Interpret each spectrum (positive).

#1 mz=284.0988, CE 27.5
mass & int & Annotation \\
56.9656 & 6 &  \\
89.0390 & 3 &  \\
135.0301 & 4 &  \\
135.0440 & 5 &  \\
152.0565 & 100 & C5H6N5O+ loss of C5H8O4 \\
153.0406 & 9 & C5H5N4O2+ loss of C5H9NO3 \\
163.0388 & 19 &  \\
Call: Ion C10H14N5O5+, likely [M+H]+ of C10H13N5O5; structure open.
Structure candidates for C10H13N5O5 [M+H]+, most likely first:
  0.42 Guanosine, Nc1nc2c(ncn2C2OC(CO)C(O)C2O)c(=O)[nH]1
  0.58 none of these

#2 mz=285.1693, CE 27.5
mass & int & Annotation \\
55.0550 & 30 & C4H7+ \\
57.0343 & 51 & C3H5O+ \\
67.0549 & 51 & C5H7+ \\
79.0548 & 48 & C6H7+ \\
81.0340 & 100 & C5H5O+ \\
81.0704 & 53 & C6H9+ \\
83.0861 & 38 & C6H11+ \\
85.0289 & 85 & C4H5O2+ \\
91.0547 & 53 & C7H7+ loss of C8H18O5 \\
93.0703 & 33 & C7H9+ loss of C8H16O5 \\
95.0495 & 38 & C6H7O+ loss of C9H18O4 \\
105.0701 & 39 & C8H9+ loss of C7H16O5 \\
119.0856 & 32 & C9H11+ loss of C6H14O5 \\
147.1165 & 27 & C11H15+ loss of C4H10O5 \\
157.1010 & 24 & C12H13+ loss of C3H12O5 \\
193.1221 & 81 & C12H17O2+ loss of C3H8O3 \\
211.1327 & 55 & C12H19O3+ loss of C3H6O2 \\
285.1691 & 58 & precursor \\
Call: Ion C15H25O5+, likely [M+H]+ of C15H24O5; structure open. Likely class: Fatty Acyls.
Structure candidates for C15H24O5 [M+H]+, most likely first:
  0.11 O=C(CCCCCCCc1ccco1)OCC(O)CO (in silico)
  0.10 CCC=CCC1C(=O)CCC1CC(=O)OCC(O)CO
  0.79 none of these

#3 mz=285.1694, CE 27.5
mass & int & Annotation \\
57.0343 & 25 & C3H5O+ \\
67.0549 & 29 & C5H7+ \\
79.0548 & 27 & C6H7+ \\
81.0341 & 100 & C5H5O+ \\
81.0705 & 29 & C6H9+ \\
83.0861 & 25 & C6H11+ \\
85.0289 & 45 & C4H5O2+ \\
91.0547 & 30 & C7H7+ loss of C8H18O5 \\
93.0704 & 17 & C7H9+ loss of C8H16O5 \\
95.0496 & 35 & C6H7O+ loss of C9H18O4 \\
105.0702 & 24 & C8H9+ loss of C7H16O5 \\
119.0857 & 18 & C9H11+ loss of C6H14O5 \\
147.1167 & 18 & C11H15+ loss of C4H10O5 \\
175.1117 & 23 & C12H15O+ loss of C3H10O4 \\
193.1222 & 63 & C12H17O2+ loss of C3H8O3 \\
211.1327 & 40 & C12H19O3+ loss of C3H6O2 \\
229.0491 & 26 &  \\
285.1687 & 28 & precursor \\
Call: Ion C15H25O5+, likely [M+H]+ of C15H24O5; structure open. Likely class: Fatty Acyls.
Structure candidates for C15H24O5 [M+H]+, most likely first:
  0.11 O=C(CCCCCCCc1ccco1)OCC(O)CO (in silico)
  0.10 CCC=CCC1C(=O)CCC1CC(=O)OCC(O)CO
  0.79 none of these

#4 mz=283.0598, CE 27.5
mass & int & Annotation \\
128.0621 & 10 &  \\
152.0619 & 22 & C12H8+• \\
153.0698 & 41 & C12H9+ loss of C4H2O5 \\
157.0648 & 7 &  \\
165.0698 & 13 & C13H9+ loss of C3H2O5 \\
171.0804 & 7 &  \\
181.0646 & 69 & C13H9O+ loss of C3H2O4 \\
185.0595 & 36 & C12H9O2+ loss of C4H2O3 \\
197.0596 & 7 & C13H9O2+ loss of C3H2O3 \\
199.0752 & 17 & C13H11O2+ loss of C3O3 \\
209.0596 & 44 & C14H9O2+ loss of C2H2O3 \\
213.0544 & 45 & C13H9O3+ loss of C3H2O2 \\
227.0700 & 33 & C14H11O3+ loss of C2O2 \\
237.0544 & 46 & C15H9O3+ loss of CH2O2 \\
241.0493 & 22 & C14H9O4+ loss of C2H2O \\
255.0650 & 100 & C15H11O4+ loss of CO \\
265.0496 & 15 & C16H9O4+ loss of H2O \\
283.0598 & 32 & precursor \\
Call: Ion C16H11O5+, likely [M+H]+ of C16H10O5; structure open.
Structure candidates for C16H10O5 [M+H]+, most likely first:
  0.09 O=C1C=CC(=O)C(=c2ccoc2=C2CC(=O)C=CC2=O)C1
  0.04 2,8-dihydroxy-11H-chromeno[4,3-c]chromen-5-one, O=c1oc2cc(O)ccc2c2c1-c1ccc(O)cc1OC2
  0.87 none of these

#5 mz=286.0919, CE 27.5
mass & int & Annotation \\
56.9655 & 3 &  \\
70.0658 & 4 &  \\
85.0290 & 6 & C4H5O2+ \\
89.0391 & 3 &  \\
124.0394 & 100 & C6H6NO2+ loss of C6H10O5 \\
135.0437 & 5 & C8H7O2+ loss of C4H9NO5 \\
163.0388 & 19 & C9H7O3+ loss of C3H9NO4 \\
286.0920 & 3 & precursor \\
Call: The ion is C12H16NO7+.

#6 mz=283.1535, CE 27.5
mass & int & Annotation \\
55.0550 & 14 & C4H7+ \\
57.0342 & 17 & C3H5O+ \\
67.0549 & 27 & C5H7+ \\
79.0548 & 32 & C6H7+ \\
81.0704 & 24 & C6H9+ \\
91.0547 & 16 & C7H7+ loss of C8H16O5 \\
93.0703 & 44 & C7H9+ loss of C8H14O5 \\
95.0859 & 41 & C7H11+ loss of C8H12O5 \\
105.0702 & 13 & C8H9+ loss of C7H14O5 \\
107.0857 & 30 & C8H11+ loss of C7H12O5 \\
119.0858 & 13 & C9H11+ loss of C6H12O5 \\
121.1011 & 18 & C9H13+ loss of C6H10O5 \\
135.1167 & 55 & C10H15+ loss of C5H8O5 \\
145.1009 & 37 & C11H13+ loss of C4H10O5 \\
163.1116 & 74 & C11H15O+ loss of C4H8O4 \\
181.1222 & 17 & C11H17O2+ loss of C4H6O3 \\
227.1275 & 100 & C12H19O4+ loss of C3H4O \\
283.1524 & 32 & precursor \\
Call: Ion C15H23O5+, likely [M+H]+ of C15H22O5; structure open.

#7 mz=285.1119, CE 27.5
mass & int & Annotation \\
137.0593 & 4 &  \\
146.0360 & 9 &  \\
161.0596 & 22 &  \\
165.0698 & 28 & C13H9+ loss of C4H8O4 \\
181.0646 & 6 & C13H9O+ loss of C4H8O3 \\
182.0725 & 11 & C13H10O+• \\
193.0646 & 25 & C14H9O+ loss of C3H8O3 \\
194.0715 & 4 &  \\
210.0673 & 24 & C14H10O2+• \\
221.0595 & 27 &  \\
222.0665 & 3 &  \\
225.0908 & 73 & C15H13O2+ loss of C2H4O2 \\
238.0623 & 9 &  \\
239.0700 & 5 & C15H11O3+ loss of C2H6O \\
253.0857 & 100 & C16H13O3+ loss of CH4O \\
254.0931 & 6 &  \\
270.0882 & 5 &  \\
285.1118 & 67 & precursor \\
Call: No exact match. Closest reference: 3,4,6-trimethoxyphenanthrene-2,7-diol, COc1cc2c(ccc3cc(O)c(OC)c(OC)c32)cc1O ([M+H]+ 301.1071), shifted by -15.9949 (-O). Ion C17H17O4+, neutral C17H16O4. The scaffold is a hypothesis.

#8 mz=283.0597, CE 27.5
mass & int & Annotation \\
115.0543 & 7 & C9H7+ loss of C7H4O5 \\
121.0286 & 5 & C7H5O2+ loss of C9H6O3 \\
141.0697 & 8 &  \\
143.0490 & 7 & C10H7O+ loss of C6H4O4 \\
153.0697 & 8 & C12H9+ loss of C4H2O5 \\
157.0645 & 5 &  \\
159.0441 & 6 & C10H7O2+ loss of C6H4O3 \\
165.0699 & 6 & C13H9+ loss of C3H2O5 \\
169.0647 & 6 & C12H9O+ loss of C4H2O4 \\
181.0645 & 10 & C13H9O+ loss of C3H2O4 \\
185.0596 & 8 & C12H9O2+ loss of C4H2O3 \\
187.0387 & 5 & C11H7O3+ loss of C5H4O2 \\
199.0388 & 100 & C12H7O3+ loss of C4H4O2 \\
209.0594 & 5 & C14H9O2+ loss of C2H2O3 \\
213.0545 & 14 & C13H9O3+ loss of C3H2O2 \\
215.0337 & 15 & C12H7O4+ loss of C4H4O \\
237.0545 & 5 & C15H9O3+ loss of CH2O2 \\
283.0598 & 9 & precursor \\
Call: Ion C16H11O5+, likely [M+H]+ of C16H10O5; structure open.
Structure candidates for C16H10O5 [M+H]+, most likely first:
  0.12 O=C1CC(c2ccco2)c2c(c3ccccc3oc2=O)O1 (in silico)
  0.88 none of these

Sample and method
Species named by the depositors: Kadsura longipedunculata
Instrument: Q Exactive
Title: Reference metabolome of Kadsura longipedunculata, several tissues, redundant spectra removed
